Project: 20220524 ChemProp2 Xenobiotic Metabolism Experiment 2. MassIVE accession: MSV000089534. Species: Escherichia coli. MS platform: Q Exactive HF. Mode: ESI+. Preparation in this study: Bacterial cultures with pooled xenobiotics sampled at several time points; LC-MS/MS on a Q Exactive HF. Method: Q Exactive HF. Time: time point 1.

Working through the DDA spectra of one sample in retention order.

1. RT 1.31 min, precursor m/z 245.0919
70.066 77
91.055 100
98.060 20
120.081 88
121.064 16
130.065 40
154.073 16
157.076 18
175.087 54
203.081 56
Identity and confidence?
Composition C13H13N2O3+; not identified further. Possibly formed in the source.
Peak assignments: 70.066 C4H8N+ (loss of C9H5NO3); 91.055 C7H7+ (loss of C6H6N2O3); 98.060 C5H8NO+ (loss of C8H5NO2); 120.081 C8H10N+ (loss of C5H3NO3); 121.064 C8H9O+ (loss of C5H4N2O2); 130.065 C9H8N+ (loss of C4H5NO3); 154.073 C7H10N2O2+•; 157.076 C10H9N2+ (loss of C3H4O3); 175.087 C10H11N2O+ (loss of C3H2O2); 203.081 C11H11N2O2+ (loss of C2H2O)

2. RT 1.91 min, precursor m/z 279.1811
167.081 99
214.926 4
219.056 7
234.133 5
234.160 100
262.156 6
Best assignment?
Level 4: C14H22N4O2 | [M+H]+.
Peak assignments: 167.081 C8H11N2O2+ (loss of C6H12N2); 234.160 C13H20N3O+ (loss of CH3NO); 262.156 C14H20N3O2+ (loss of NH3)

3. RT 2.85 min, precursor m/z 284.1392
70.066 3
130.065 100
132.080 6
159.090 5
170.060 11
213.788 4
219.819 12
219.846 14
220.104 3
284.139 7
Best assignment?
Putatively cyclo(L-Trp-L-Pro) (C16H17N3O2, [M+H]+): O=C1NC(Cc2c[nH]c3ccccc23)C(=O)N2CCCC12. Compound class: Carboxylic acids and derivatives.
Peak assignments: 70.066 C4H8N+ pyrrolinium (proline/pyrrolidine immonium); 130.065 C9H8N+ indolylmethyl (quinolinium); 132.080 C9H10N+ (loss of C7H8N2O2); 170.060 C11H8NO+ (loss of C5H10N2O); 284.139 precursor

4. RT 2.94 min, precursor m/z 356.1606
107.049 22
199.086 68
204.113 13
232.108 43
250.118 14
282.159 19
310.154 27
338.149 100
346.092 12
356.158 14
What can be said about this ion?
Ion C19H22N3O4+, likely [M+H]+ of C19H21N3O4; structure open.
Peak assignments: 107.049 C7H7O+; 199.086 C12H11N2O+ (loss of C7H11NO3); 204.113 C11H14N3O+ (loss of C8H8O3); 232.108 C12H14N3O2+ (loss of C7H8O2); 282.159 C17H20N3O+ (loss of C2H2O3); 338.149 C19H20N3O3+ (loss of H2O); 356.158 precursor

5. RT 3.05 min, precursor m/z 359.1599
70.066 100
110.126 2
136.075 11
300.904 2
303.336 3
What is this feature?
Composition C19H23N2O5+; not identified further. This ion alone may not settle the call.
Peak assignments: 70.066 C4H8N+; 136.075 C8H10NO+

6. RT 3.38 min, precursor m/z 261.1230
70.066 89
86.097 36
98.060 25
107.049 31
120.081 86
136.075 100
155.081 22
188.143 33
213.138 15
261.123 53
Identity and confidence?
Composition C14H17N2O3+; not identified further. Likely class: Carboxylic acids and derivatives.
Peak assignments: 70.066 C4H8N+ (loss of C10H9NO3); 86.097 C5H12N+ (loss of C9H5NO3); 98.060 C5H8NO+ (loss of C9H9NO2); 107.049 C7H7O+ (loss of C7H10N2O2); 120.081 C8H10N+ (loss of C6H7NO3); 136.075 C8H10NO+ (loss of C6H7NO2); 155.081 C7H11N2O2+ (loss of C7H6O); 261.123 precursor

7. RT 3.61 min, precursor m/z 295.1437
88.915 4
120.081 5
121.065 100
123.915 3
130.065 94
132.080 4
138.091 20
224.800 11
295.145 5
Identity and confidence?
Composition C18H19N2O2+; not identified further. Likely class: Indoles and derivatives.
Peak assignments: 120.081 C8H10N+ (loss of C10H9NO2); 121.065 C8H9O+ (loss of C10H10N2O); 130.065 C9H8N+ (loss of C9H11NO2); 132.080 C9H10N+ (loss of C9H9NO2); 138.091 C8H12NO+ (loss of C10H7NO); 295.145 precursor

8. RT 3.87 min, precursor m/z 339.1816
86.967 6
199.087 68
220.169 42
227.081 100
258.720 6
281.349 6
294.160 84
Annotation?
Ion C19H23N4O2+, likely [M+H]+ of C19H22N4O2; structure open. Likely class: Harmala alkaloids.
Structure candidates for C19H22N4O2 [M+H]+, most likely first: Cc1nc(C(=O)NC(CC(C)C)C(N)=O)cc2c1[nH]c1ccccc12 (in silico), p=0.07; CCC(C)C(NC(=O)c1cc2c([nH]c3ccccc32)c(C)n1)C(N)=O (in silico), p=0.06; something else, p=0.87
Peak assignments: 199.087 C12H11N2O+ (loss of C7H12N2O); 227.081 C13H11N2O2+ (loss of C6H12N2); 294.160 C18H20N3O+ (loss of CH3NO)

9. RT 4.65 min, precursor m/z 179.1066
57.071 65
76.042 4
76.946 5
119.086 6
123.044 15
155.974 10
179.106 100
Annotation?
Ion C11H15O2+, likely [M+H]+ of C11H14O2; structure open.
Structure candidates for C11H14O2 [M+H]+, most likely first: 4-tert-Butylbenzoic acid, CC(C)(C)c1ccc(C(=O)O)cc1, p=0.32; 5-tert-butyl-2-hydroxybenzaldehyde, CC(C)(C)c1ccc(O)c(C=O)c1, p=0.04; something else, p=0.64
Peak assignments: 57.071 C4H9+ (loss of C7H6O2); 119.086 C9H11+ (loss of C2H4O2); 123.044 C7H7O2+ (loss of C4H8); 179.106 precursor

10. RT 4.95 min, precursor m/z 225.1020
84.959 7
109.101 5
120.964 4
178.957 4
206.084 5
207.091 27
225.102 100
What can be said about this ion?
Composition C14H13N2O+; not identified further.
Peak assignments: 206.084 C14H10N2+•; 207.091 C14H11N2+ (loss of H2O); 225.102 precursor

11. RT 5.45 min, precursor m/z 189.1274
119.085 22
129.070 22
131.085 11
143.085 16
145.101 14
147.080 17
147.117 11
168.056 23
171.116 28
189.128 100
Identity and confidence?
Composition C13H17O+; not identified further.
Peak assignments: 119.085 C9H11+ (loss of C4H6O); 129.070 C10H9+ (loss of C3H8O); 131.085 C10H11+ (loss of C3H6O); 143.085 C11H11+ (loss of C2H6O); 145.101 C11H13+ (loss of C2H4O); 147.080 C10H11O+ (loss of C3H6); 147.117 C11H15+ (loss of C2H2O); 171.116 C13H15+ (loss of H2O); 189.128 precursor

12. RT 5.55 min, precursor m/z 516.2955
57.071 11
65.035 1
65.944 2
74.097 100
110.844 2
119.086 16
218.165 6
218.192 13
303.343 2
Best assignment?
Best formula C28H36F3N5O as [M+H]+; not identified further.
Peak assignments: 57.071 C4H9+; 74.097 C4H12N+; 119.086 C9H11+; 218.165 C13H20N3+; 218.192 C12H25FNO+

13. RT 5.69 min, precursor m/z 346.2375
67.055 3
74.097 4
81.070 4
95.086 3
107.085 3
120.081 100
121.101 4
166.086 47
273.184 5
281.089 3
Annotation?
Ion C21H32NO3+, likely [M+H]+ of C21H31NO3; structure open. Likely class: Carboxylic acids and derivatives.
Peak assignments: 74.097 C4H12N+; 120.081 C8H10N+; 166.086 C9H12NO2+ (loss of C12H20O); 273.184 C18H25O2+ (loss of C3H7NO)

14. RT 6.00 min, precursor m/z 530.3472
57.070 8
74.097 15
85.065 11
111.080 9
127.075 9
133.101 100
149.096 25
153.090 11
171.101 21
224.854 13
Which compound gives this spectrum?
Composition C31H48NO6+; not identified further. Likely class: Benzene and substituted derivatives.
Peak assignments: 57.070 C4H9+; 85.065 C5H9O+; 111.080 C7H11O+; 127.075 C7H11O2+; 133.101 C10H13+; 149.096 C10H13O+; 153.090 C9H13O2+; 171.101 C9H15O3+
